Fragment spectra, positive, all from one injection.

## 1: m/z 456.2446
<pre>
70.065 = 658 C4H8N+
86.097 = 28
127.087 = 1000 C6H11N2O+
132.102 = 36
146.060 = 48 C9H8NO+
155.081 = 810 C7H11N2O2+
169.133 = 145 C9H17N2O+
188.071 = 314 C11H10NO2+
197.129 = 92 C10H17N2O2+
205.097 = 107 C11H13N2O2+
252.134 = 247 C12H18N3O3+
302.171 = 66 C13H24N3O5+
323.207 = 135
351.202 = 128 C17H27N4O4+
420.186 = 42
456.244 = 41 C20H34N5O7+ precursor
</pre>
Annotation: Ion C20H34N5O7+, likely [M+H]+ of C20H33N5O7; structure open. Class: Polypeptides. Observed at 0.6 min.
Ranked candidates for C20H33N5O7 [M+H]+: CC(C)C(NC(=O)C1CCCN1C(=O)C1CCCN1C(=O)CN)C(=O)NC(CO)C(=O)O (in silico) (22%); other (78%)

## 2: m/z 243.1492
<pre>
56.965 = 100
57.070 = 35
70.065 = 28
84.960 = 81
85.065 = 34
86.097 = 122 C5H12N+
93.070 = 48 C7H9+
102.970 = 27
121.065 = 1000 C8H9O+
122.068 = 40
123.092 = 228 C7H11N2+
161.064 = 109
171.026 = 34
198.149 = 35
203.023 = 27
225.947 = 26
239.023 = 31
243.149 = 167 C15H19N2O+ precursor
</pre>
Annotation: Ion formula C15H19N2O+; adduct and structure open. Observed at 1.3 min.

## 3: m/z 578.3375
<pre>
87.044 = 26
89.060 = 1000 C4H9O2+
133.086 = 759
177.113 = 204 C8H17O4+
201.164 = 24
327.204 = 33
371.227 = 414 C16H35O9+
511.240 = 24
</pre>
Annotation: Ion formula probably C24H52NO14+. Observed at 1.6 min.

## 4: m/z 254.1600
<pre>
56.965 = 64
59.050 = 35
84.960 = 45
87.044 = 1000 C4H7O2+
88.047 = 23
89.060 = 48 C4H9O2+
103.075 = 31
127.039 = 21
185.012 = 58
189.043 = 83
203.022 = 159
207.054 = 64
213.923 = 115
221.034 = 24
225.065 = 23
231.933 = 32
237.134 = 28
248.940 = 36
</pre>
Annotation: Ion C10H24NO6+, likely [M+NH4]+ of C10H20O6; structure open. Observed at 1.7 min.
Ranked candidates for C10H20O6 [M+NH4]+: 2-[2-[2-(2-hydroxyethoxy)ethoxy]ethoxy]ethyl acetate, CC(=O)OCCOCCOCCOCCO (in silico) (16%); 1,4,7,10,13-pentaoxacyclopentadecan-2-ol, OC1COCCOCCOCCOCCO1 (4%); other (80%)

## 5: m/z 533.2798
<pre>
70.065 = 23
73.029 = 21
86.096 = 35
87.044 = 56 C4H7O2+
89.060 = 1000 C4H9O2+
107.070 = 21
133.086 = 591
177.112 = 174 C8H17O4+
283.175 = 30
327.201 = 28
371.228 = 140 C16H35O9+
437.236 = 58 C20H37O10+ loss of C2H8O4
</pre>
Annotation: Ion C22H45O14+, likely [M+H]+ of C22H44O14; structure open. Class: Organooxygen compounds. Observed at 2.3 min.
Ranked candidates for C22H44O14 [M+H]+: OCCOCCOCCOCCOCCOCCOCCOCCOC1OC(CO)C(O)C(O)C1O (in silico) (19%); other (81%)

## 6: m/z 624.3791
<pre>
59.050 = 44 C3H7O+
73.029 = 57 C3H5O2+
73.065 = 37
87.044 = 1000 C4H7O2+
88.048 = 26
89.060 = 592 C4H9O2+
90.063 = 34
95.049 = 45 C6H7O+
103.039 = 59 C4H7O3+
113.060 = 218 C6H9O2+
117.091 = 45 C6H13O2+
131.070 = 132 C6H11O3+
133.086 = 298
134.089 = 34
157.086 = 38
175.097 = 46 C8H15O4+
177.112 = 74 C8H17O4+
447.346 = 40
</pre>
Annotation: Ion formula C26H58NO15+; adduct and structure open. This ion alone may not settle the call. Observed at 3.0 min.

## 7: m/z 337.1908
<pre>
89.060 = 9
91.054 = 10
93.070 = 28 C7H9+
97.076 = 179 C5H9N2+
103.054 = 10
121.065 = 414 C8H9O+
122.068 = 15
217.134 = 386 C13H17N2O+
218.137 = 24
337.191 = 1000 C21H25N2O2+ precursor
</pre>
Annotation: Ion formula C21H25N2O2+; adduct and structure open. Observed at 3.2 min.

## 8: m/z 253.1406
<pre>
60.081 = 22
67.054 = 17 C5H7+
69.070 = 22 C5H9+
81.070 = 34 C6H9+
84.960 = 20
85.029 = 88 C4H5O2+
93.070 = 23 C7H9+
95.086 = 32 C7H11+
103.039 = 17 C4H7O3+
107.086 = 17 C8H11+
109.101 = 22 C8H13+
133.101 = 22
193.120 = 139 C10H18NaO2+ loss of C2H4O2
195.099 = 194 C9H16NaO3+ loss of C3H6O
203.022 = 39
217.932 = 17
234.951 = 28
253.141 = 1000 C12H22NaO4+ precursor
</pre>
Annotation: Ion C12H22NaO4+, likely [M+Na]+ of C12H22O4; structure open. Observed at 3.7 min.

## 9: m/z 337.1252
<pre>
69.070 = 75 C5H9+
79.054 = 112 C6H7+
81.070 = 139 C6H9+
83.049 = 181 C5H7O+
85.065 = 109 C5H9O+
93.070 = 262 C7H9+
95.086 = 409 C7H11+
99.044 = 132 C5H7O2+
109.101 = 109 C8H13+
121.101 = 317 C9H13+
135.080 = 156 C9H11O+
139.112 = 193 C9H15O+
195.138 = 196 C12H19O2+
199.133 = 212 C11H19O3+
217.084 = 324 C11H14NaO3+
277.104 = 1000 C13H18NaO5+ loss of C2H4O2
277.140 = 278
337.125 = 679 C15H22NaO7+ precursor
</pre>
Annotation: Ion C15H22NaO7+, likely [M+Na]+ of C15H22O7; structure open. Observed at 3.9 min.

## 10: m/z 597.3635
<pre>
81.070 = 183 C6H9+
87.044 = 219 C4H7O2+
89.060 = 494 C4H9O2+
95.085 = 242 C7H11+
119.086 = 156 C9H11+
129.091 = 274 C7H13O2+
133.086 = 293
135.117 = 156 C10H15+
145.101 = 226 C11H13+
147.117 = 168 C11H15+
159.117 = 185 C12H15+
161.132 = 165 C12H17+
227.180 = 185 C17H23+
253.195 = 220 C19H25+
323.273 = 157 C24H35+
349.289 = 326
367.300 = 328 C26H39O+
385.310 = 1000 C26H41O2+
</pre>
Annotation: Ion formula C32H53O10+; adduct and structure open. Observed at 4.4 min.

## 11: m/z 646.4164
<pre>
73.029 = 349 C3H5O2+
73.065 = 82 C4H9O+
80.054 = 102
81.070 = 93 C6H9+
87.044 = 266 C4H7O2+
89.060 = 1000 C4H9O2+
102.068 = 105
109.101 = 158 C8H13+
124.081 = 81
133.086 = 521
141.018 = 160 C6H5O4+
145.101 = 77 C11H13+
177.112 = 173 C8H17O4+
363.304 = 86
381.315 = 661
382.319 = 72
399.326 = 287
417.337 = 100 C27H45O3+
</pre>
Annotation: Ion C33H60NO11+, likely [M+NH4]+ of C33H56O11; structure open. Observed at 4.7 min.

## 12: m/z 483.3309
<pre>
81.070 = 106 C6H9+
89.060 = 164
95.085 = 91
101.060 = 77 C5H9O2+
107.085 = 94 C8H11+
119.085 = 83 C9H11+
133.086 = 76
199.148 = 84 C15H19+
209.133 = 182 C16H17+
211.148 = 104 C16H19+
213.164 = 129 C16H21+
225.165 = 74 C17H21+
227.144 = 104 C16H19O+
319.242 = 296 C24H31+
337.252 = 541 C24H33O+
429.300 = 1000 C27H41O4+ loss of 3 H2O
430.303 = 133
447.309 = 257 C27H43O5+ loss of 2 H2O
</pre>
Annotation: Level 3: related to the [M+H]+ ion of a known compound, CC(CCC(=O)OCCCO)C1CCC2C3C(O)CC4CC(O)CCC4(C)C3CC(O)C12C, with +O (+15.9949 Da). Formula C27H46O7, [M+H]+. Most simply an extra oxygen (hydroxylated or oxidized form), position undetermined. Treat the relationship as a lead only. Observed at 4.7 min.

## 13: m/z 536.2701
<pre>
79.054 = 146 C6H7+
81.070 = 221 C6H9+
87.044 = 201 C4H7O2+
89.060 = 460 C4H9O2+
93.070 = 199 C7H9+
105.070 = 214 C8H9+
115.075 = 145 C6H11O2+
119.085 = 260 C9H11+
131.085 = 134 C10H11+
133.086 = 322
145.102 = 171 C11H13+
157.101 = 208 C12H13+
159.117 = 689 C12H15+
173.133 = 250 C13H17+
183.117 = 252 C14H15+
201.127 = 343 C14H17O+
219.138 = 1000 C14H19O2+
466.256 = 183
</pre>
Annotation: Ion C24H42NO12+, likely [M+NH4]+ of C24H38O12; structure open. Observed at 4.8 min.

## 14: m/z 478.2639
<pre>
67.055 = 201 C5H7+
81.070 = 482 C6H9+
89.060 = 428 C4H9O2+
93.070 = 337 C7H9+
95.085 = 453 C7H11+
105.070 = 189 C8H9+
107.086 = 323 C8H11+
119.086 = 334 C9H11+
121.101 = 289 C9H13+
133.086 = 219
133.101 = 247
161.132 = 643 C12H17+
175.148 = 575 C13H19+
185.133 = 236 C14H17+
203.143 = 498 C14H19O+
221.154 = 1000 C14H21O2+
275.129 = 206
281.174 = 318 C16H25O4+
</pre>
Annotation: Ion C22H40NO10+, likely [M+NH4]+ of C22H36O10; structure open. Observed at 5.0 min.

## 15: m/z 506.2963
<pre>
81.070 = 104 C6H9+
89.060 = 177 C4H9O2+
93.070 = 92 C7H9+
95.049 = 219 C6H7O+
95.086 = 120 C7H11+
105.070 = 87 C8H9+
117.070 = 137 C9H9+
119.085 = 153 C9H11+
133.101 = 111
143.086 = 94 C11H11+
145.101 = 1000 C11H13+
147.117 = 99 C11H15+
161.133 = 170 C12H17+
185.132 = 153 C14H17+
191.143 = 88 C13H19O+
203.143 = 652 C14H19O+
249.186 = 95 C16H25O2+
263.164 = 91 C16H23O3+
</pre>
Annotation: Ion C24H44NO10+, likely [M+NH4]+ of C24H40O10; structure open. Observed at 5.3 min.

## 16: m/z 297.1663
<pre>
57.070 = 33 C4H9+
67.055 = 34 C5H7+
81.070 = 175 C6H9+
85.101 = 51 C6H13+
93.070 = 30 C7H9+
95.085 = 55 C7H11+
99.080 = 147 C6H11O+
107.085 = 22 C8H11+
109.101 = 28 C8H13+
113.096 = 55 C7H13O+
121.101 = 24 C9H13+
133.065 = 41 C9H9O+
133.101 = 30
135.117 = 20 C10H15+
181.083 = 25 C8H14NaO3+
237.146 = 91 C12H22NaO3+ loss of C2H4O2
279.231 = 77
297.167 = 1000 C14H26NaO5+ precursor
</pre>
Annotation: Ion formula C14H26NaO5+; adduct and structure open. This ion alone may not settle the call. Observed at 5.4 min.

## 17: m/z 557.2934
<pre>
81.070 = 355 C6H9+
89.060 = 519 C4H9O2+
93.070 = 273 C7H9+
95.085 = 535 C7H11+
117.070 = 305 C9H9+
119.085 = 298 C9H11+
131.086 = 430 C10H11+
133.101 = 339
143.085 = 328 C11H11+
145.101 = 460 C11H13+
157.101 = 375 C12H13+
159.117 = 299 C12H15+
183.117 = 472 C14H15+
197.132 = 273 C15H17+
199.148 = 1000 C15H19+
227.200 = 472 C14H27O2+
239.179 = 376 C18H23+
257.190 = 793 C18H25O+
</pre>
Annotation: Ion C28H45O11+, likely [M+H]+ of C28H44O11; structure open. Observed at 5.6 min.

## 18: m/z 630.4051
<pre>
57.070 = 39
59.050 = 41 C3H7O+
73.029 = 250 C3H5O2+
87.044 = 59 C4H7O2+
89.060 = 183 C4H9O2+
95.085 = 24
117.091 = 27
119.085 = 25
133.086 = 95
171.138 = 1000 C10H19O2+
172.142 = 48
177.112 = 27
197.154 = 26
199.169 = 29
271.169 = 21
</pre>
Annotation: Ion C29H60NO13+, likely [M+NH4]+ of C29H56O13; structure open. Observed at 5.7 min.
Ranked candidates for C29H56O13 [M+NH4]+: CCCCCCCC(=O)OCCOCCOCCOCCOCCOCCOCCOCCOCCOCCC(=O)O (42%); CCCCCCCC(=O)OCCOCCOCCOCCOCCOCCOCCOCCOCCOCC(=O)OC (14%); CCCCC(CC)C(=O)OCCOCCOCCOCCOCCOCCOCCOCCOCCOCCC(=O)O (8%); other (36%)

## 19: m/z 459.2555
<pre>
57.070 = 16 C4H9+
71.086 = 16 C5H11+
73.029 = 13 C3H5O2+
81.070 = 17 C6H9+
85.028 = 14 C4H5O2+
87.044 = 30 C4H7O2+
89.060 = 222 C4H9O2+
95.085 = 16 C7H11+
119.085 = 13 C9H11+
133.086 = 118
177.112 = 17 C8H17O4+
195.123 = 14 C8H19O5+
363.311 = 35
413.163 = 19
413.249 = 15 C20H38NaO7+ loss of CH2O2
431.178 = 23
447.347 = 13
459.255 = 1000 C21H40NaO9+ precursor
</pre>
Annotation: Ion C21H40NaO9+, likely [M+Na]+ of C21H40O9; structure open. This ion alone may not settle the call. Observed at 5.7 min.

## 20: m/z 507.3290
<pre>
57.070 = 26 C4H9+
71.086 = 21 C5H11+
73.029 = 14 C3H5O2+
80.055 = 10
85.101 = 18 C6H13+
87.044 = 15 C4H7O2+
89.060 = 105
102.067 = 9
111.042 = 13 C4H8NaO2+
127.037 = 15 C4H8NaO3+
133.086 = 48
155.068 = 25 C6H12NaO3+
171.063 = 22 C6H12NaO4+
177.112 = 16
243.120 = 11 C10H20NaO5+
381.189 = 15 C18H30NaO7+
421.220 = 14 C21H34NaO7+ loss of C6H14
507.329 = 1000 C27H48NaO7+ precursor
</pre>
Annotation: Ion C27H48NaO7+, likely [M+Na]+ of C27H48O7; structure open. Observed at 6.8 min.
Ranked candidates for C27H48O7 [M+Na]+: CCCCCCC(C)(C)c1ccc(OCCOCCOCCOCCOCCOCCO)cc1 (35%); CCCCCCCCCc1ccc(OCCOCCOCCOCCOCCOCCO)cc1 (6%); other (59%)

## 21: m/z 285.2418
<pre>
55.055 = 69 C4H7+
57.034 = 221 C3H5O+
57.070 = 546 C4H9+
67.055 = 123 C5H7+
69.070 = 163 C5H9+
71.086 = 448 C5H11+
81.070 = 207 C6H9+
83.086 = 106 C6H11+
85.101 = 263 C6H13+
89.060 = 75
95.086 = 365 C7H11+
97.101 = 99 C7H13+
109.101 = 180 C8H13+
111.117 = 62 C8H15+
123.117 = 92 C9H15+
211.206 = 86 C14H27O+ loss of C3H6O2
229.216 = 117 C14H29O2+ loss of C3H4O
285.242 = 1000 C17H33O3+ precursor
</pre>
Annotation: Ion formula C17H33O3+; adduct and structure open. Observed at 6.8 min.

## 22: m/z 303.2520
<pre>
57.034 = 106 C3H5O+
57.070 = 1000 C4H9+
60.045 = 92
67.055 = 197 C5H7+
69.070 = 246 C5H9+
71.086 = 860 C5H11+
81.070 = 382 C6H9+
83.086 = 179 C6H11+
85.101 = 511 C6H13+
95.086 = 742 C7H11+
97.101 = 184 C7H13+
109.101 = 393 C8H13+
111.117 = 131 C8H15+
123.117 = 216 C9H15+
137.132 = 114 C10H17+
211.206 = 294 C14H27O+ loss of C3H8O3
229.216 = 107 C14H29O2+ loss of C3H6O2
285.242 = 635 C17H33O3+ loss of H2O
</pre>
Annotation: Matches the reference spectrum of MG 14:0: C17H34O4, ion [M+H]+. Observed at 6.8 min.

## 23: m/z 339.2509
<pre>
67.055 = 151 C5H7+
69.070 = 120 C5H9+
71.086 = 67
74.949 = 57
81.070 = 301 C6H9+
83.086 = 111 C6H11+
87.044 = 100 C4H7O2+
88.863 = 72
89.060 = 96
93.070 = 65 C7H9+
95.085 = 321 C7H11+
96.039 = 72
98.976 = 65
109.101 = 154 C8H13+
114.020 = 79
123.116 = 71 C9H15+
171.137 = 118
339.249 = 1000 C20H35O4+ precursor
</pre>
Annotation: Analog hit: FA 20:3 | [M+H]+ | delta +31.9898 | +O2. That gives C20H34O4 ([M+H]+). The link is tentative. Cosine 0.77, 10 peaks. Observed at 7.4 min.

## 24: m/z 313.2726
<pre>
55.055 = 50 C4H7+
57.034 = 185 C3H5O+
57.070 = 587 C4H9+
67.055 = 89 C5H7+
69.070 = 105 C5H9+
71.086 = 455 C5H11+
81.070 = 174 C6H9+
83.086 = 173 C6H11+
85.101 = 297 C6H13+
89.060 = 46
95.085 = 304 C7H11+
97.101 = 94 C7H13+
103.075 = 38 C5H11O2+
109.101 = 149 C8H13+
123.117 = 75 C9H15+
239.237 = 42 C16H31O+ loss of C3H6O2
257.247 = 79 C16H33O2+ loss of C3H4O
313.273 = 1000 C19H37O3+ precursor
</pre>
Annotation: Ion formula C19H37O3+; adduct and structure open. Observed at 7.5 min.

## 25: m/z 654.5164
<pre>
57.070 = 73 C4H9+
59.050 = 215 C3H7O+
67.055 = 32
71.086 = 115 C5H11+
73.029 = 74 C3H5O2+
81.070 = 77 C6H9+
85.101 = 69 C6H13+
87.044 = 188 C4H7O2+
89.060 = 480
95.085 = 70 C7H11+
117.091 = 39
131.071 = 30
133.086 = 284
177.112 = 96
283.262 = 1000 C18H35O2+
284.266 = 224
447.343 = 33
587.413 = 385
</pre>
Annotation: Ion C34H72NO10+, likely [M+NH4]+ of C34H68O10; structure open. Observed at 8.0 min.
Ranked candidates for C34H68O10 [M+NH4]+: CCCCCCCCCCCCCCCC(=O)OCCOCCOCCOCCOCCOCCOCCOCCOCC (30%); CCCCCCCCCCCCCCCCCC(=O)OCCOCCOCCOCCOCCOCCOCCOCCO (23%); other (47%)

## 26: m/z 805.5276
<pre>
71.086 = 57 C5H11+
79.054 = 80 C6H7+
81.070 = 115 C6H9+
85.101 = 84 C6H13+
87.044 = 160 C4H7O2+
89.060 = 399 C4H9O2+
93.070 = 54 C7H9+
95.086 = 81 C7H11+
109.101 = 54 C8H13+
117.070 = 50 C9H9+
121.101 = 56 C9H13+
131.086 = 88 C10H11+
133.086 = 190
133.101 = 50
177.112 = 52 C8H17O4+
375.199 = 50 C16H32NaO8+
495.243 = 158
805.528 = 1000 C40H78NaO14+ precursor
</pre>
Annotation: Ion C40H78NaO14+, likely [M+Na]+ of C40H78O14; structure open. Observed at 8.4 min.
Ranked candidates for C40H78O14 [M+Na]+: CCCCCCCCCCCCCCCCCC(=O)OCCOCCOCCOCCOCCOCCOCCOCCOCCOCCOCC(=O)O (48%); other (52%)

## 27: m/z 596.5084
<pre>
57.070 = 225 C4H9+
59.050 = 27
71.086 = 220 C5H11+
73.065 = 72 C4H9O+
83.086 = 28
85.101 = 224 C6H13+
87.044 = 34
89.060 = 1000
97.101 = 75 C7H13+
111.117 = 28
117.091 = 59 C6H13O2+
133.086 = 579
177.112 = 160
227.201 = 61 C14H27O2+
311.294 = 29
312.297 = 65
327.201 = 72 C14H31O8+
341.340 = 24
</pre>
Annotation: Ion C32H70NO8+, likely [M+NH4]+ of C32H66O8; structure open. Class: Organooxygen compounds. Observed at 8.9 min.
Ranked candidates for C32H66O8 [M+NH4]+: CCCCCCCCCCCCCCCCCCOCCOCCOCCOCCOCCOCCOCCO (51%); other (49%)

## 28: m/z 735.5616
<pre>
57.034 = 26
59.050 = 226 C3H7O+
81.031 = 26
92.081 = 21
199.169 = 55 C12H23O2+
227.201 = 1000 C14H27O2+
228.203 = 111
255.231 = 113 C16H31O2+
</pre>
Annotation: Ion formula C40H79O11+; adduct and structure open. This ion alone may not settle the call. Observed at 9.3 min.

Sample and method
Organism: Homo sapiens
Mass spectrometer: Q Exactive
Study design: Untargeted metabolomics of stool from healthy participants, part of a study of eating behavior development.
Method: C18 RP-UHPLC, Q Exactive, positive mode
Material: stool
Clinical group: healthy
Extract: ethanol-water (9:1)
Study: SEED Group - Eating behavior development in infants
